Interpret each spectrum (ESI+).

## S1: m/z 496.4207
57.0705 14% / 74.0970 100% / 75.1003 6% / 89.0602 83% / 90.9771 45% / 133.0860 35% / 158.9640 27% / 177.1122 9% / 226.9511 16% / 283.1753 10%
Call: The ion is C26H58NO7+. (p = 0.96). Retention time: 10.3 min.
Peak assignments: 57.0705 C4H9+; 283.1753 C12H27O7+

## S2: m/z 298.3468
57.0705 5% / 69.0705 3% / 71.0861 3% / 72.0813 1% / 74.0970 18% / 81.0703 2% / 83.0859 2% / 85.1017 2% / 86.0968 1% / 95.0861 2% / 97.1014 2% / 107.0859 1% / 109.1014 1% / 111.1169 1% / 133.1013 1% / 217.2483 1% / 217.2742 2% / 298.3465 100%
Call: The ion is C20H44N+. Class: Organonitrogen compounds. (p = 1.00). Retention time: 10.0 min.
Peak assignments: 57.0705 C4H9+; 69.0705 C5H9+; 71.0861 C5H11+; 72.0813 C4H10N+; 74.0970 C4H12N+; 83.0859 C6H11+; 85.1017 C6H13+; 86.0968 C5H12N+; 97.1014 C7H13+; 111.1169 C8H15+; 298.3465 precursor

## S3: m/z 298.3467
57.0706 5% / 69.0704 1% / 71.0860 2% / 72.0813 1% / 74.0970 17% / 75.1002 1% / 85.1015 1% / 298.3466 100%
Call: The ion is C20H44N+. Class: Organonitrogen compounds. (p = 1.00). Retention time: 10.4 min.
Peak assignments: 57.0706 C4H9+; 69.0704 C5H9+; 71.0860 C5H11+; 72.0813 C4H10N+; 74.0970 C4H12N+; 85.1015 C6H13+; 298.3466 precursor

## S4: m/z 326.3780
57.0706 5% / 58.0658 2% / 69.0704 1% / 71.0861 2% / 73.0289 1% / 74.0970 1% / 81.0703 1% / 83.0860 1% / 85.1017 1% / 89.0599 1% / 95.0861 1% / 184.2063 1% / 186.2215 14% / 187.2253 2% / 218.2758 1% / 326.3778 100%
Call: Didecyl-dimethylammonium, CCCCCCCCCC[N+](C)(C)CCCCCCCCCC or a close isomer (C22H48N, [M]+). Class: Organonitrogen compounds. (p = 0.94). Retention time: 10.0 min.
Peak assignments: 57.0706 C4H9+; 58.0658 C3H8N+; 69.0704 C5H9+; 71.0861 C5H11+; 74.0970 C4H12N+; 83.0860 C6H11+; 85.1017 C6H13+; 184.2063 C12H26N+; 186.2215 C12H28N+; 326.3778 precursor
Chance of each structure for C22H48N [M]+: Didecyl-dimethylammonium, CCCCCCCCCC[N+](C)(C)CCCCCCCCCC 0.94; something else 0.06

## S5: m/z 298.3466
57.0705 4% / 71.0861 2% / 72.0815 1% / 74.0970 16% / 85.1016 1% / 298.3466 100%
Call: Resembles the [M]+ spectrum of cetrimonium (CCCCCCCCCCCCCCCC[N+](C)(C)C, m/z 284.3312); the precursor differs by +CH2. That gives C20H44N+. Reads as one more CH2 (methylated form or homolog). The scaffold is a hypothesis. Retention time: 10.3 min.
Peak assignments: 57.0705 C4H9+; 71.0861 C5H11+; 72.0815 C4H10N+; 74.0970 C4H12N+; 85.1016 C6H13+; 298.3466 precursor

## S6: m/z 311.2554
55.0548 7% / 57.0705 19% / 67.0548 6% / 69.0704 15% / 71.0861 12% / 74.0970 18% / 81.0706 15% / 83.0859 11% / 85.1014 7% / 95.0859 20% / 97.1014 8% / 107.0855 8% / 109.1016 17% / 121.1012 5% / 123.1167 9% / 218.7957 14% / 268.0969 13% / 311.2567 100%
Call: C17H36NaO3+; most likely C17H36O3 as [M+Na]+. No structure assigned. This ion alone may not settle the call. (p = 0.93). Retention time: 9.9 min.
Peak assignments: 55.0548 C4H7+; 57.0705 C4H9+; 67.0548 C5H7+; 69.0704 C5H9+; 71.0861 C5H11+; 81.0706 C6H9+; 83.0859 C6H11+; 85.1014 C6H13+; 95.0859 C7H11+; 97.1014 C7H13+; 107.0855 C8H11+; 109.1016 C8H13+; 121.1012 C9H13+; 123.1167 C9H15+; 311.2567 precursor

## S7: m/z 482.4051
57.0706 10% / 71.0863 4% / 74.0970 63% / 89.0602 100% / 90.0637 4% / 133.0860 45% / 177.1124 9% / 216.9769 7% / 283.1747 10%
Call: The ion is C25H56NO7+. Class: Organooxygen compounds. (p = 0.95). Retention time: 10.5 min.
Peak assignments: 57.0706 C4H9+; 71.0863 C5H11+

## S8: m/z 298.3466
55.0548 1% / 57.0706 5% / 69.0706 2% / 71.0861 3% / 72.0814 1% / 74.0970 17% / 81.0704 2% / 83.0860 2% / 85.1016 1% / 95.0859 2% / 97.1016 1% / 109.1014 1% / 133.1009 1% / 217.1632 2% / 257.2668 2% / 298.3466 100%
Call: The ion is C20H44N+. Class: Organonitrogen compounds. (p = 1.00). Retention time: 10.1 min.
Peak assignments: 55.0548 C4H7+; 57.0706 C4H9+; 69.0706 C5H9+; 71.0861 C5H11+; 72.0814 C4H10N+; 74.0970 C4H12N+; 83.0860 C6H11+; 85.1016 C6H13+; 97.1016 C7H13+; 298.3466 precursor

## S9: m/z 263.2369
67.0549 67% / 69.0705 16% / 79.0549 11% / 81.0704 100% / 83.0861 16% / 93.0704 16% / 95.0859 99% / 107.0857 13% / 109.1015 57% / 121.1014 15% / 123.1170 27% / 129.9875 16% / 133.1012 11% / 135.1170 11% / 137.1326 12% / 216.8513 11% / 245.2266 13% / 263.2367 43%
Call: The ion is C18H31O+. Class: Fatty Acyls. (p = 1.00). Retention time: 10.0 min.
Peak assignments: 67.0549 C5H7+; 69.0705 C5H9+; 79.0549 C6H7+; 81.0704 C6H9+; 83.0861 C6H11+; 93.0704 C7H9+; 95.0859 C7H11+; 107.0857 C8H11+; 109.1015 C8H13+; 121.1014 C9H13+; 123.1170 C9H15+; 133.1012 C10H13+; 135.1170 C10H15+; 137.1326 C10H17+; 245.2266 C18H29+ loss of H2O; 263.2367 precursor

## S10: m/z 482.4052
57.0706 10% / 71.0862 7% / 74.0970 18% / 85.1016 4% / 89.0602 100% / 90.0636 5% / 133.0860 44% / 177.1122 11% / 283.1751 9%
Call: C25H56NO7+; most likely C25H52O7 as [M+NH4]+. No structure assigned. Class: Organooxygen compounds. (p = 0.93). Retention time: 9.9 min.
Peak assignments: 57.0706 C4H9+; 71.0862 C5H11+; 85.1016 C6H13+; 283.1751 C12H27O7+
Chance of each structure for C25H52O7 [M+NH4]+: CCCCCCCCCCCCCOCCOCCOCCOCCOCCOCCO 0.21; CCCCCCCCCCCC(C)OCCOCCOCCOCCOCCOCCO (in silico) 0.12; CC(C)CCCCCCCCCCOCCOCCOCCOCCOCCOCCO 0.03; something else 0.64

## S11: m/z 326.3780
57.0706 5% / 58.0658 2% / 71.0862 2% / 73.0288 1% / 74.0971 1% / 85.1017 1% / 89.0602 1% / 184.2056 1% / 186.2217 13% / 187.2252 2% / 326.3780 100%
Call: Didecyl-dimethylammonium, CCCCCCCCCC[N+](C)(C)CCCCCCCCCC or a close isomer (C22H48N, [M]+). Class: Organonitrogen compounds. (p = 0.95). Retention time: 9.9 min.
Peak assignments: 57.0706 C4H9+; 58.0658 C3H8N+; 71.0862 C5H11+; 74.0971 C4H12N+; 85.1017 C6H13+; 184.2056 C12H26N+; 186.2217 C12H28N+; 326.3780 precursor
Chance of each structure for C22H48N [M]+: Didecyl-dimethylammonium, CCCCCCCCCC[N+](C)(C)CCCCCCCCCC 0.95; something else 0.05

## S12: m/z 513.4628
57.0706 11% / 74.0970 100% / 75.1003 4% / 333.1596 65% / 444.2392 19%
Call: No annotation. Retention time: 10.0 min.

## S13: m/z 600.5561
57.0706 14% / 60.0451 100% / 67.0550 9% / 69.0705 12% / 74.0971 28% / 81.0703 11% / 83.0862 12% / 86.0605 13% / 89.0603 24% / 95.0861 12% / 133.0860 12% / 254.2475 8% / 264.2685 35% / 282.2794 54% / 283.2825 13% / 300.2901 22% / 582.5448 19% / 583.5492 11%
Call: C36H74NO5+; most likely C36H73NO5 as [M+H]+. No structure assigned. (p = 0.97). Retention time: 9.9 min.
Peak assignments: 57.0706 C4H9+; 60.0451 C2H6NO+; 67.0550 C5H7+; 69.0705 C5H9+; 74.0971 C4H12N+; 81.0703 C6H9+; 83.0862 C6H11+; 86.0605 C4H8NO+; 95.0861 C7H11+; 264.2685 C18H34N+; 282.2794 C18H36NO+; 300.2901 C18H38NO2+

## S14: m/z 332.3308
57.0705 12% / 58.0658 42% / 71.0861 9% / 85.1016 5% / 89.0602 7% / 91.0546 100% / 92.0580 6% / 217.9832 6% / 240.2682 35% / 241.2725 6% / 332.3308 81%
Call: Benzyl-dimethyl-tetradecylammonium, CCCCCCCCCCCCCC[N+](C)(C)Cc1ccccc1 or a close isomer (C23H42N, [M]+). Class: Benzene and substituted derivatives. (p = 0.94). Retention time: 9.7 min.
Peak assignments: 57.0705 C4H9+; 58.0658 C3H8N+; 71.0861 C5H11+; 85.1016 C6H13+; 91.0546 C7H7+; 332.3308 precursor
Chance of each structure for C23H42N [M]+: Benzyl-dimethyl-tetradecylammonium, CCCCCCCCCCCCCC[N+](C)(C)Cc1ccccc1 0.94; something else 0.06

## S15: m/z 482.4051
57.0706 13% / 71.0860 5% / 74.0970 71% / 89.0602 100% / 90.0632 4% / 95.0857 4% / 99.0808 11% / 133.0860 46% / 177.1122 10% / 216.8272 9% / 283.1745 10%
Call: The ion is C25H56NO7+. (p = 0.95). Retention time: 10.4 min.
Peak assignments: 57.0706 C4H9+; 71.0860 C5H11+; 95.0857 C7H11+; 99.0808 C6H11O+

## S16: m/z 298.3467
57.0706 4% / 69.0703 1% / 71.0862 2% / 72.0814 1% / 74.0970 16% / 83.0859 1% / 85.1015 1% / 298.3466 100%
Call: The ion is C20H44N+. (p = 1.00). Retention time: 10.2 min.
Peak assignments: 57.0706 C4H9+; 69.0703 C5H9+; 71.0862 C5H11+; 72.0814 C4H10N+; 74.0970 C4H12N+; 83.0859 C6H11+; 85.1015 C6H13+; 298.3466 precursor

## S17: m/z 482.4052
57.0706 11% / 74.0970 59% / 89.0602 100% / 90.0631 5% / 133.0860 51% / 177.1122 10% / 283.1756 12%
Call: The ion is C25H56NO7+. Class: Organooxygen compounds. (p = 0.95). Retention time: 10.0 min.
Peak assignments: 57.0706 C4H9+; 283.1756 C12H27O7+

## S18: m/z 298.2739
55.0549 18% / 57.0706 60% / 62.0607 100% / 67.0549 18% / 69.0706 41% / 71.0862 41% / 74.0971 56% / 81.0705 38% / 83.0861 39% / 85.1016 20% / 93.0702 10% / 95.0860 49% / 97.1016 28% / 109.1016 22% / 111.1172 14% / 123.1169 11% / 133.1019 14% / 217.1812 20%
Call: Level 3: NAE 16:1 | C18H35NO2 | [M+H]+. Retention time: 9.8 min.
Peak assignments: 55.0549 C4H7+; 57.0706 C4H9+; 62.0607 C2H8NO+; 67.0549 C5H7+; 69.0706 C5H9+; 71.0862 C5H11+; 74.0971 C4H12N+; 81.0705 C6H9+; 83.0861 C6H11+; 85.1016 C6H13+; 93.0702 C7H9+; 95.0860 C7H11+; 97.1016 C7H13+; 109.1016 C8H13+; 111.1172 C8H15+; 123.1169 C9H15+; 133.1019 C10H13+

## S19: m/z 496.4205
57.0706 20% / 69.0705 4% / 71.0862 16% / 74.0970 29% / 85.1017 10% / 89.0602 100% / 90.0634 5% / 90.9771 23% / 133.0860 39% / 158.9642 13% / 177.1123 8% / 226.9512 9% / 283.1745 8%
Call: The ion is C26H58NO7+. Class: Organooxygen compounds. (p = 0.96). Retention time: 10.2 min.
Peak assignments: 57.0706 C4H9+; 69.0705 C5H9+; 71.0862 C5H11+; 85.1017 C6H13+

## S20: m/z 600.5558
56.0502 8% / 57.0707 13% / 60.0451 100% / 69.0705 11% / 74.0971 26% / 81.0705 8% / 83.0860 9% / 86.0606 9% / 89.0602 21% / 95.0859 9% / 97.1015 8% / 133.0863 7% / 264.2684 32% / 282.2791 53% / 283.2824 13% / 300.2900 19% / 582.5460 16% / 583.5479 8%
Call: C36H74NO5+; most likely C36H73NO5 as [M+H]+. No structure assigned. (p = 0.97). Retention time: 10.1 min.
Peak assignments: 56.0502 C3H6N+; 57.0707 C4H9+; 60.0451 C2H6NO+; 69.0705 C5H9+; 74.0971 C4H12N+; 81.0705 C6H9+; 83.0860 C6H11+; 86.0606 C4H8NO+; 95.0859 C7H11+; 97.1015 C7H13+; 300.2900 C18H38NO2+; 582.5460 C36H72NO4+ loss of H2O

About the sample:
Source given for the study: environmental samples
Acquired on: Q Exactive HF
Preparation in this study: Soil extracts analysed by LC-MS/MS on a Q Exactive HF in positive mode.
Sample: method: positive mode LC-MS/MS, Q Exactive HF; setting: forest; material: forest soil
Title: Tuebingen Forest Soil Meta-Metabolome
Accession: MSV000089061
